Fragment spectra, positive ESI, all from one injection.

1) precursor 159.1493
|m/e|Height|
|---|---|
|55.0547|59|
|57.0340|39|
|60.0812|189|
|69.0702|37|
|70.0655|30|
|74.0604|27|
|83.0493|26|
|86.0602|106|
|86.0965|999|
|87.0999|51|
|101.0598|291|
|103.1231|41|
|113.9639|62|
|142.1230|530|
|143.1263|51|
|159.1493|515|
[M+H]+ of C3:0 Cadaverine (C8H18N2O); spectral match. CCC(=O)NCCCCCN. tR 16 s.
Annotated peaks: m/z 55.0547 C4H7+; m/z 57.0340 C3H5O+; m/z 60.0812 C3H10N+; m/z 69.0702 C5H9+; m/z 70.0655 C4H8N+; m/z 74.0604 C3H8NO+; m/z 83.0493 C5H7O+; m/z 86.0602 C4H8NO+ from *CNC(=O)CC; m/z 86.0965 C5H12N+ from *CCCCCN; m/z 103.1231 C5H15N2+ from *NCCCCCN; m/z 142.1230 C8H16NO+; m/z 159.1493 C8H19N2O+ (precursor)

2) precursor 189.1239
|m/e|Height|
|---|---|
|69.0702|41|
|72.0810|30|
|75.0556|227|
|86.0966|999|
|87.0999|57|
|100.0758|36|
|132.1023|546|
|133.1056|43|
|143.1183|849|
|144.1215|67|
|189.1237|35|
Ion C8H17N2O3+, likely [M+H]+ of C8H16N2O3; structure open. Class: Carboxylic acids and derivatives. tR 33 s.
Annotated peaks: m/z 69.0702 C5H9+; m/z 75.0556 C2H7N2O+; m/z 86.0966 C5H12N+; m/z 132.1023 C6H14NO2+; m/z 143.1183 C7H15N2O+; m/z 189.1237 C8H17N2O3+ (precursor)
Ranked candidates for C8H16N2O3 [M+H]+: Gly-Ile, CCC(C)C(NC(=O)CN)C(=O)O: 15%; Gly-Leu, CC(C)CC(NC(=O)CN)C(=O)O: 12%; none of these: 73%

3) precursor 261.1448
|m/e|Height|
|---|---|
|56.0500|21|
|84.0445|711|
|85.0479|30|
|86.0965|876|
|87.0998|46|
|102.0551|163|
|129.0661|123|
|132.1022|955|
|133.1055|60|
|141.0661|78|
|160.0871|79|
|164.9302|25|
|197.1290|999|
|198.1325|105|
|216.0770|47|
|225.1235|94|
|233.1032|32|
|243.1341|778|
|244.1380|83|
Ion C11H21N2O5+, likely [M+H]+ of C11H20N2O5; structure open. tR 40 s.
Annotated peaks: m/z 84.0445 C4H6NO+; m/z 86.0965 C5H12N+; m/z 102.0551 C4H8NO2+; m/z 129.0661 C5H9N2O2+; m/z 132.1022 C6H14NO2+; m/z 141.0661 C6H9N2O2+; m/z 197.1290 C10H17N2O2+; m/z 225.1235 C11H17N2O3+; m/z 243.1341 C11H19N2O4+
Ranked candidates for C11H20N2O5 [M+H]+: glutamylisoleucine, CCC(C)C(NC(=O)C(N)CCC(=O)O)C(=O)O: 43%; Glu-Leu, CC(C)CC(NC(=O)C(N)CCC(=O)O)C(=O)O: 3%; gamma-Glu-Ile, CCC(C)C(NC(=O)CCC(N)C(=O)O)C(=O)O: 3%; none of these: 51%

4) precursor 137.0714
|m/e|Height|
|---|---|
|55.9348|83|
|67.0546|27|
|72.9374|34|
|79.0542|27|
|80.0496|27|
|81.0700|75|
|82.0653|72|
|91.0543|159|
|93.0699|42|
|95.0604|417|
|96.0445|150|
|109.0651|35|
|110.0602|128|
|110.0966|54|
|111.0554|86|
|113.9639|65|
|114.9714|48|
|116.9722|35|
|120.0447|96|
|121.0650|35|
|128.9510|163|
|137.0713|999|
The ion is C7H9N2O+. tR 53 s.
Annotated peaks: m/z 67.0546 C5H7+; m/z 79.0542 C6H7+; m/z 80.0496 C5H6N+; m/z 81.0700 C6H9+; m/z 82.0653 C5H8N+; m/z 95.0604 C5H7N2+; m/z 96.0445 C5H6NO+; m/z 110.0602 C6H8NO+; m/z 111.0554 C5H7N2O+; m/z 120.0447 C7H6NO+; m/z 137.0713 C7H9N2O+ (precursor)

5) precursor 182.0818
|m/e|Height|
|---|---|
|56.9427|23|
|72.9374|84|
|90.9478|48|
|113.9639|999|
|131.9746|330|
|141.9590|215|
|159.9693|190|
No annotation. tR 65 s.

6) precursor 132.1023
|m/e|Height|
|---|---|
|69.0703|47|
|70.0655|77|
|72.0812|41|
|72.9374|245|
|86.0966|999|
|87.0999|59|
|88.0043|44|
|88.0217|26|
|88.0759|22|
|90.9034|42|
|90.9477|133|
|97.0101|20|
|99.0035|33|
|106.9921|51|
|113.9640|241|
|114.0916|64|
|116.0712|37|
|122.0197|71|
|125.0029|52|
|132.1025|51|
Ion C6H14NO2+, likely [M+H]+ of C6H13NO2; structure open. tR 65 s.
Annotated peaks: m/z 69.0703 C5H9+; m/z 70.0655 C4H8N+; m/z 72.0812 C4H10N+; m/z 86.0966 C5H12N+; m/z 114.0916 C6H12NO+; m/z 132.1025 C6H14NO2+ (precursor)
Ranked candidates for C6H13NO2 [M+H]+: Leucine, CC(C)CC(N)C(=O)O: 29%; Isoleucine, CCC(C)C(N)C(=O)O: 12%; Norleucine, CCCCC(N)C(=O)O: 5%; none of these: 54%

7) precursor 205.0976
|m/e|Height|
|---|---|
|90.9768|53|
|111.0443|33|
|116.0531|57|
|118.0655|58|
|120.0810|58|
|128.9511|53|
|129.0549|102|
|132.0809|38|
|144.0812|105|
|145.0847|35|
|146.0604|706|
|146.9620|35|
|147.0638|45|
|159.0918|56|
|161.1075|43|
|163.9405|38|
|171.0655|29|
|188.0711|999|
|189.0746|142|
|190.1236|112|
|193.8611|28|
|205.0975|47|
[M+H]+ of C11H12N2O2. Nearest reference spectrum Tryptophan, NC(Cc1c[nH]c2ccccc12)C(=O)O; the fit is partial, so an isomer is as likely. The spectrum does not separate it from O=C(O)CNCc1c[nH]c2ccccc12. tR 71 s.
Annotated peaks: m/z 118.0655 C8H8N+; m/z 132.0809 C9H10N+; m/z 144.0812 C10H10N+; m/z 146.0604 C9H8NO+; m/z 159.0918 C10H11N2+; m/z 188.0711 C11H10NO2+; m/z 205.0975 C11H13N2O2+ (precursor)

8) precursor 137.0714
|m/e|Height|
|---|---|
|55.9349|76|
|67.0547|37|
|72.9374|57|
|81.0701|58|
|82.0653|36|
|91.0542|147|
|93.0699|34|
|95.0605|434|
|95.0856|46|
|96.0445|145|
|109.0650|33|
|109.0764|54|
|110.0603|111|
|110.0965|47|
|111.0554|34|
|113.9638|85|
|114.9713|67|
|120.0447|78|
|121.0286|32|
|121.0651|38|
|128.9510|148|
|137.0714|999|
The ion is C7H9N2O+. tR 76 s.
Annotated peaks: m/z 67.0547 C5H7+; m/z 81.0701 C6H9+; m/z 82.0653 C5H8N+; m/z 95.0605 C5H7N2+; m/z 96.0445 C5H6NO+; m/z 109.0764 C6H9N2+; m/z 110.0603 C6H8NO+; m/z 111.0554 C5H7N2O+; m/z 120.0447 C7H6NO+; m/z 137.0714 C7H9N2O+ (precursor)

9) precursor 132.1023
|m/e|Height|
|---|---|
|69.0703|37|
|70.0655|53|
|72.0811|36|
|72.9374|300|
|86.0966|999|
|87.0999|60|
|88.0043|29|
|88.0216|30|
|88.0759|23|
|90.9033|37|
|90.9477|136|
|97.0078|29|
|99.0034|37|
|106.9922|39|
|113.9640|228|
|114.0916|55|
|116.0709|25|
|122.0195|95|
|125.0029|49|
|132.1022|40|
Ion C6H14NO2+, likely [M+H]+ of C6H13NO2; structure open. tR 76 s.
Annotated peaks: m/z 70.0655 C4H8N+; m/z 86.0966 C5H12N+; m/z 114.0916 C6H12NO+; m/z 132.1022 C6H14NO2+ (precursor)
Ranked candidates for C6H13NO2 [M+H]+: Leucine, CC(C)CC(N)C(=O)O: 29%; Isoleucine, CCC(C)C(N)C(=O)O: 12%; Norleucine, CCCCC(N)C(=O)O: 5%; none of these: 54%

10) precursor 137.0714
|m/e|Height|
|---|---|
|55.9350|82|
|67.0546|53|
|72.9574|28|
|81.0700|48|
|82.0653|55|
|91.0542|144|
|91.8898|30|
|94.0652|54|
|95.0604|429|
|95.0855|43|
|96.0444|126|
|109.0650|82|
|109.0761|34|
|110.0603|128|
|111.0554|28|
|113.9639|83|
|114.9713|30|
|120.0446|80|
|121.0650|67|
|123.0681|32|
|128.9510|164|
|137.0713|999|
The ion is C7H9N2O+. tR 87 s.
Annotated peaks: m/z 67.0546 C5H7+; m/z 81.0700 C6H9+; m/z 82.0653 C5H8N+; m/z 94.0652 C6H8N+; m/z 95.0604 C5H7N2+; m/z 96.0444 C5H6NO+; m/z 109.0761 C6H9N2+; m/z 110.0603 C6H8NO+; m/z 111.0554 C5H7N2O+; m/z 120.0446 C7H6NO+; m/z 137.0713 C7H9N2O+ (precursor)

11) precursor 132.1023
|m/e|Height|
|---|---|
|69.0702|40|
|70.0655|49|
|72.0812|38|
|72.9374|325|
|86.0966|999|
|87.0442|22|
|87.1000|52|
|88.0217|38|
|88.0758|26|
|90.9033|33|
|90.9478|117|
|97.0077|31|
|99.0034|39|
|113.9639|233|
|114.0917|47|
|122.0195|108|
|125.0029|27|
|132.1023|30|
Ion C6H14NO2+, likely [M+H]+ of C6H13NO2; structure open. tR 89 s.
Annotated peaks: m/z 69.0702 C5H9+; m/z 70.0655 C4H8N+; m/z 86.0966 C5H12N+; m/z 114.0917 C6H12NO+; m/z 132.1023 C6H14NO2+ (precursor)
Ranked candidates for C6H13NO2 [M+H]+: Leucine, CC(C)CC(N)C(=O)O: 29%; Isoleucine, CCC(C)C(N)C(=O)O: 12%; Norleucine, CCCCC(N)C(=O)O: 5%; none of these: 54%

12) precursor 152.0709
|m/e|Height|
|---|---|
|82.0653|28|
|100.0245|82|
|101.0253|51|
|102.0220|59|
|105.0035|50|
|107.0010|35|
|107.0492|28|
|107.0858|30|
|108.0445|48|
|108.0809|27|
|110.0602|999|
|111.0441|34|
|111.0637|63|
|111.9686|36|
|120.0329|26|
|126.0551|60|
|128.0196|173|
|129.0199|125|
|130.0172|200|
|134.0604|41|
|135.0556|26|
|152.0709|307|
Best structure, with high confidence: Acetaminophen, CC(=O)Nc1ccc(O)cc1 (C8H9NO2, [M+H]+). tR 104 s.
Annotated peaks: m/z 108.0445 C6H6NO+; m/z 110.0602 C6H8NO+; m/z 126.0551 C6H8NO2+; m/z 134.0604 C8H8NO+; m/z 152.0709 C8H10NO2+ (precursor)
Ranked candidates for C8H9NO2 [M+H]+: Acetaminophen, CC(=O)Nc1ccc(O)cc1: 91%; none of these: 9%

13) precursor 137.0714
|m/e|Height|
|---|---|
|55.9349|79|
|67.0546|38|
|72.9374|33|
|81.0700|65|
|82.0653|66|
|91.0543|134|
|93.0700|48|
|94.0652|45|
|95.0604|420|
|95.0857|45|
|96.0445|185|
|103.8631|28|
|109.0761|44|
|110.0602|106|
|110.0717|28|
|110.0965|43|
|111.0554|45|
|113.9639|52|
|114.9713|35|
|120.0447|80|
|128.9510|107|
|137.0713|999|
The ion is C7H9N2O+. tR 107 s.
Annotated peaks: m/z 67.0546 C5H7+; m/z 81.0700 C6H9+; m/z 82.0653 C5H8N+; m/z 94.0652 C6H8N+; m/z 95.0604 C5H7N2+; m/z 96.0445 C5H6NO+; m/z 109.0761 C6H9N2+; m/z 110.0602 C6H8NO+; m/z 111.0554 C5H7N2O+; m/z 120.0447 C7H6NO+; m/z 137.0713 C7H9N2O+ (precursor)

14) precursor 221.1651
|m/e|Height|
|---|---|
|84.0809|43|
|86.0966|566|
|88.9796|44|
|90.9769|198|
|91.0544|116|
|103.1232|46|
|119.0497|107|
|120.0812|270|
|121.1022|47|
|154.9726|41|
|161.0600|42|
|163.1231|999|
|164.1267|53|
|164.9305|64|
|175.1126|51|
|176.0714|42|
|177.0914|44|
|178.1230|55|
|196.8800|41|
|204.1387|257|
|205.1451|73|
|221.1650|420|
Ion C13H21N2O+, likely [M+H]+ of C13H20N2O; structure open. tR 111 s.
Annotated peaks: m/z 84.0809 C5H10N+; m/z 86.0966 C5H12N+; m/z 91.0544 C7H7+; m/z 103.1232 C5H15N2+; m/z 119.0497 C8H7O+; m/z 120.0812 C8H10N+; m/z 121.1022 C9H13+; m/z 163.1231 C10H15N2+; m/z 175.1126 C12H15O+; m/z 178.1230 C11H16NO+; m/z 204.1387 C13H18NO+; m/z 221.1650 C13H21N2O+ (precursor)
Ranked candidates for C13H20N2O [M+H]+: N-(5-aminopentyl)-2-phenylacetamide, NCCCCCNC(=O)Cc1ccccc1 (in silico): 20%; none of these: 80%

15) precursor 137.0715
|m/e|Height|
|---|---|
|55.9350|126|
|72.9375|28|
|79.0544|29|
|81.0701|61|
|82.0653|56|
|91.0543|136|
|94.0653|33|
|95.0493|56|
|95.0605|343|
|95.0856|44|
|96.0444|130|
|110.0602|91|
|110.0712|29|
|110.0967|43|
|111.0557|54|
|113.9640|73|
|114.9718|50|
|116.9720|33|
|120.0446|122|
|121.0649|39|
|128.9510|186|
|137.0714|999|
The ion is C7H9N2O+. tR 129 s.
Annotated peaks: m/z 79.0544 C6H7+; m/z 81.0701 C6H9+; m/z 82.0653 C5H8N+; m/z 94.0653 C6H8N+; m/z 95.0493 C6H7O+; m/z 95.0605 C5H7N2+; m/z 96.0444 C5H6NO+; m/z 110.0602 C6H8NO+; m/z 111.0557 C5H7N2O+; m/z 120.0446 C7H6NO+; m/z 137.0714 C7H9N2O+ (precursor)

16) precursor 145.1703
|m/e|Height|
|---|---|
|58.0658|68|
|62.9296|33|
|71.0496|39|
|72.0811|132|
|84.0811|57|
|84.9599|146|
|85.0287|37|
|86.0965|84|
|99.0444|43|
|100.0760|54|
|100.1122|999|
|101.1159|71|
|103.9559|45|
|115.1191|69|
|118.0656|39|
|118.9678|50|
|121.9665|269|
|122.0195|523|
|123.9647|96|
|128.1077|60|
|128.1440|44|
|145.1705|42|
Ion C8H21N2+, likely [M+H]+ of C8H20N2; structure open. Class: Organonitrogen compounds. tR 138 s.
Annotated peaks: m/z 58.0658 C3H8N+; m/z 72.0811 C4H10N+; m/z 86.0965 C5H12N+; m/z 100.1122 C6H14N+; m/z 128.1440 C8H18N+; m/z 145.1705 C8H21N2+ (precursor)

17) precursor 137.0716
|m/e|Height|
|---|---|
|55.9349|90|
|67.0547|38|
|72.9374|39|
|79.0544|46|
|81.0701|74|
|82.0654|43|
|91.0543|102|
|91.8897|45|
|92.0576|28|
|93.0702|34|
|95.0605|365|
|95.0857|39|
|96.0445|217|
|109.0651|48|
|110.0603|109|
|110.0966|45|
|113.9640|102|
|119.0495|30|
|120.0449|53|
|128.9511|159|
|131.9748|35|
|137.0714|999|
The ion is C7H9N2O+. tR 139 s.
Annotated peaks: m/z 67.0547 C5H7+; m/z 79.0544 C6H7+; m/z 81.0701 C6H9+; m/z 82.0654 C5H8N+; m/z 95.0605 C5H7N2+; m/z 96.0445 C5H6NO+; m/z 110.0603 C6H8NO+; m/z 120.0449 C7H6NO+; m/z 137.0714 C7H9N2O+ (precursor)

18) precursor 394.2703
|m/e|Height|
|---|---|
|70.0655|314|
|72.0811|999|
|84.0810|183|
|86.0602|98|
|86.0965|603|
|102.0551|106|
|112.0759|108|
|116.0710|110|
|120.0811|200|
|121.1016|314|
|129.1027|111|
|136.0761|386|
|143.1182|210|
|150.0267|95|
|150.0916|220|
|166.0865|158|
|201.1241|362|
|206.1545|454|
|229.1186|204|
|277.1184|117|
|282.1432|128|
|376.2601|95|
Ion formula probably C21H36N3O4+. tR 149 s.
Annotated peaks: m/z 70.0655 C4H8N+; m/z 72.0811 C4H10N+; m/z 84.0810 C5H10N+; m/z 86.0602 C4H8NO+; m/z 86.0965 C5H12N+; m/z 102.0551 C4H8NO2+; m/z 112.0759 C6H10NO+; m/z 116.0710 C5H10NO2+; m/z 120.0811 C8H10N+; m/z 121.1016 C9H13+; m/z 129.1027 C6H13N2O+; m/z 136.0761 C8H10NO+; m/z 143.1182 C7H15N2O+; m/z 150.0916 C9H12NO+; m/z 166.0865 C9H12NO2+; m/z 201.1241 C9H17N2O3+; m/z 206.1545 C13H20NO+; m/z 229.1186 C10H17N2O4+; m/z 376.2601 C21H34N3O3+

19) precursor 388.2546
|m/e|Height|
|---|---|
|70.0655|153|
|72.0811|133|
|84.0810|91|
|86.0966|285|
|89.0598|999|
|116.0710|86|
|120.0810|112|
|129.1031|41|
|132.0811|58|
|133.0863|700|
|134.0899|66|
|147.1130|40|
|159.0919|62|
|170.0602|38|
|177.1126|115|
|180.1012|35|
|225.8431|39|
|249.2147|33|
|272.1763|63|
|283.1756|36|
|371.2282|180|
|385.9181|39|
The ion is C16H38NO9+. tR 154 s.
Annotated peaks: m/z 89.0598 C4H9O2+; m/z 133.0863 C6H13O3+; m/z 177.1126 C8H17O4+; m/z 371.2282 C16H35O9+

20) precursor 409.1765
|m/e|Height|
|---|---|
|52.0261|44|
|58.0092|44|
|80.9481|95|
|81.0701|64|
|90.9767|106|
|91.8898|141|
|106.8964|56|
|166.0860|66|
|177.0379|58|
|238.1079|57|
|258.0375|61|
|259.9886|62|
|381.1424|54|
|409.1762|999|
No confident match or formula. tR 210 s.

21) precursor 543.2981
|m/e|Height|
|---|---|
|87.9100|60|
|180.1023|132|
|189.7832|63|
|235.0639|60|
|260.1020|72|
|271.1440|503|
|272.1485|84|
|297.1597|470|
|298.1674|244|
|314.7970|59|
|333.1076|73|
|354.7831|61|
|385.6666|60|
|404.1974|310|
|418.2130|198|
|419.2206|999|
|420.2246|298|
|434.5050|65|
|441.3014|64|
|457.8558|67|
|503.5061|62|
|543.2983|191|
No annotation. tR 213 s.

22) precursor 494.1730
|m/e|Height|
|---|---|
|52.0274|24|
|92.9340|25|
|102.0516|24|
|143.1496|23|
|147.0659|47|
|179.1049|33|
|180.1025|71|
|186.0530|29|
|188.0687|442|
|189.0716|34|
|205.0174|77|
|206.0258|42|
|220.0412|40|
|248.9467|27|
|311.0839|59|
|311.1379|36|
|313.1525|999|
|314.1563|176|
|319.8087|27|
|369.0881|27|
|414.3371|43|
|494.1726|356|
No confident match or formula. tR 215 s.

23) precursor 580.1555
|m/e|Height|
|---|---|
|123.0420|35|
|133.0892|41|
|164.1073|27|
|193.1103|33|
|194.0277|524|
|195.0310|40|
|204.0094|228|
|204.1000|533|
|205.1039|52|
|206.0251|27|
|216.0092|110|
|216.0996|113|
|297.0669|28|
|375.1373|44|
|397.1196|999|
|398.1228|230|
Unassigned. tR 216 s.

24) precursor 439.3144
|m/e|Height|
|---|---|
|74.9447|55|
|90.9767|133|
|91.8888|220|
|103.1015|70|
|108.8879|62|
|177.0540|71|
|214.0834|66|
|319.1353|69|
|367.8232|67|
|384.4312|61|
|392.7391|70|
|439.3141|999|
No annotation. tR 221 s.

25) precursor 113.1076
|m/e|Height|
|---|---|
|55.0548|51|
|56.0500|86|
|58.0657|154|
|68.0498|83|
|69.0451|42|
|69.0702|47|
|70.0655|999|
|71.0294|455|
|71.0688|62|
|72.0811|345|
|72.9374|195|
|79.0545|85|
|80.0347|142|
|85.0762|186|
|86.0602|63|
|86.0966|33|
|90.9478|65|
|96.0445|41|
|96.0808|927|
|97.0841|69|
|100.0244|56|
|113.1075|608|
The ion is C6H13N2+. tR 235 s.
Annotated peaks: m/z 55.0548 C4H7+; m/z 56.0500 C3H6N+; m/z 58.0657 C3H8N+; m/z 68.0498 C4H6N+; m/z 69.0451 C3H5N2+; m/z 69.0702 C5H9+; m/z 70.0655 C4H8N+; m/z 72.0811 C4H10N+; m/z 85.0762 C4H9N2+; m/z 96.0808 C6H10N+; m/z 113.1075 C6H13N2+ (precursor)

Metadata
Organism or sample type: Homo sapiens
Instrument: Q Exactive
Preparation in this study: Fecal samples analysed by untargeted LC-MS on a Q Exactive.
Clinical group: inflammatory bowel disease
Material: feces
Data set: IBD Stool Samples Metabolomics
Repository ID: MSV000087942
